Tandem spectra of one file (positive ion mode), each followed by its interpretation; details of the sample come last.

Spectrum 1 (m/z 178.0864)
1) 178.0861/81% "C10H12NO2+ precursor"
2) 160.0757/100% "C10H10NO+ (loss of H2O)"
3) 134.0963/11% "C9H12N+ (loss of CO2)"
4) 132.0808/15% "C9H10N+ (loss of CH2O2)"
5) 119.0492/31% "C8H7O+ (loss of C2H5NO)"
6) 117.0571/5%
7) 91.0543/9% "C7H7+ (loss of C3H5NO2)"
Ion C10H12NO2+, likely [M+H]+ of C10H11NO2; structure open. Retention 1.8 min.
Structure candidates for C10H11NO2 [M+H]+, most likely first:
CN1CC23CC1C=CC2=CC(=O)O3: 7%
3-(methylaminomethyl)-3H-2-benzofuran-1-one, CNCC1OC(=O)c2ccccc21: 6%
something else: 87%

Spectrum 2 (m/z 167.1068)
1) 167.1066/82% "C10H15O2+ precursor"
2) 149.0961/78% "C10H13O+ (loss of H2O)"
3) 139.0752/9% "C8H11O2+ (loss of C2H4)"
4) 131.0856/21% "C10H11+ (loss of 2 H2O)"
5) 125.0959/15% "C8H13O+ (loss of C2H2O)"
6) 125.0597/7% "C7H9O2+ (loss of C3H6)"
7) 123.0804/13% "C8H11O+ (loss of C2H4O)"
8) 123.0441/12% "C7H7O2+ (loss of C3H8)"
9) 121.1012/31% "C9H13+ (loss of CH2O2)"
10) 121.0651/18% "C8H9O+ (loss of C2H6O)"
11) 109.0648/75% "C7H9O+ (loss of C3H6O)"
12) 107.0855/100% "C8H11+ (loss of C2H4O2)"
13) 107.0492/11% "C7H7O+ (loss of C3H8O)"
14) 105.0699/9% "C8H9+ (loss of C2H6O2)"
15) 97.0647/12% "C6H9O+ (loss of C4H6O)"
16) 95.0855/7% "C7H11+ (loss of C3H4O2)"
17) 95.0493/7% "C6H7O+ (loss of C4H8O)"
18) 93.0698/20% "C7H9+ (loss of C3H6O2)"
19) 91.0544/9% "C7H7+ (loss of C3H8O2)"
20) 84.9598/23%
21) 81.0701/19% "C6H9+ (loss of C4H6O2)"
22) 79.0544/20% "C6H7+ (loss of C4H8O2)"
Ion formula C10H15O2+; adduct and structure open. Retention 1.9 min.

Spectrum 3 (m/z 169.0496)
1) 169.0496/65% "C8H9O4+ precursor"
2) 154.0261/7%
3) 141.0546/100% "C7H9O3+ (loss of CO)"
4) 126.0312/21% "C6H6O3+•"
5) 123.0804/4%
6) 111.0440/6% "C6H7O2+ (loss of C2H2O2)"
7) 111.0077/6% "C5H3O3+ (loss of C3H6O)"
8) 109.0648/12%
9) 109.0284/28% "C6H5O2+ (loss of C2H4O2)"
10) 81.0337/5% "C5H5O+ (loss of C3H4O3)"
Ion C8H9O4+, likely [M+H]+ of C8H8O4; structure open. Retention 1.7 min.
Structure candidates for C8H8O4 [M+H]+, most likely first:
2,6-Dimethoxyquinone, COC1=CC(=O)C=C(OC)C1=O: 30%
2,5-Dimethoxy-1,4-benzoquinone, COC1=CC(=O)C(OC)=CC1=O: 17%
4,5-dimethoxycyclohexa-3,5-diene-1,2-dione, COC1=CC(=O)C(=O)C=C1OC: 9%
3,5-dimethoxycyclohexa-3,5-diene-1,2-dione, COC1=CC(=O)C(=O)C(OC)=C1: 5%
something else: 39%

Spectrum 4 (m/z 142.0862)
1) 142.0863/40% "C7H12NO2+ precursor"
2) 131.9743/30%
3) 113.9638/80%
4) 100.0757/100% "C5H10NO+ (loss of C2H2O)"
5) 98.0599/6% "C5H8NO+ (loss of C2H4O)"
6) 90.9477/15%
7) 83.0493/17% "C5H7O+ (loss of C2H5NO)"
8) 82.0654/32% "C5H8N+ (loss of C2H4O2)"
Ion formula C7H12NO2+; adduct and structure open. Retention 1.8 min.

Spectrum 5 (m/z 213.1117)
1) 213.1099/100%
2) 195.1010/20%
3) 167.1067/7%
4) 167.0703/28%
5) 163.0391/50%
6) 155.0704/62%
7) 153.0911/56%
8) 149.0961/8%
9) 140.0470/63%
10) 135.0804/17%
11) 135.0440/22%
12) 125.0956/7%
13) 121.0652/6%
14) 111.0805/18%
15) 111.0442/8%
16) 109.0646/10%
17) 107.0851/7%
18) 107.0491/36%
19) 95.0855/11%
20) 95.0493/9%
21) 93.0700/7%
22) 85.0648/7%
Unassigned. Retention 1.8 min.

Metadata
Species named by the depositors: Homo sapiens
MS platform: Q Exactive
Sample: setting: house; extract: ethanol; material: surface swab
Data set: Homechem LCMS data
Tags: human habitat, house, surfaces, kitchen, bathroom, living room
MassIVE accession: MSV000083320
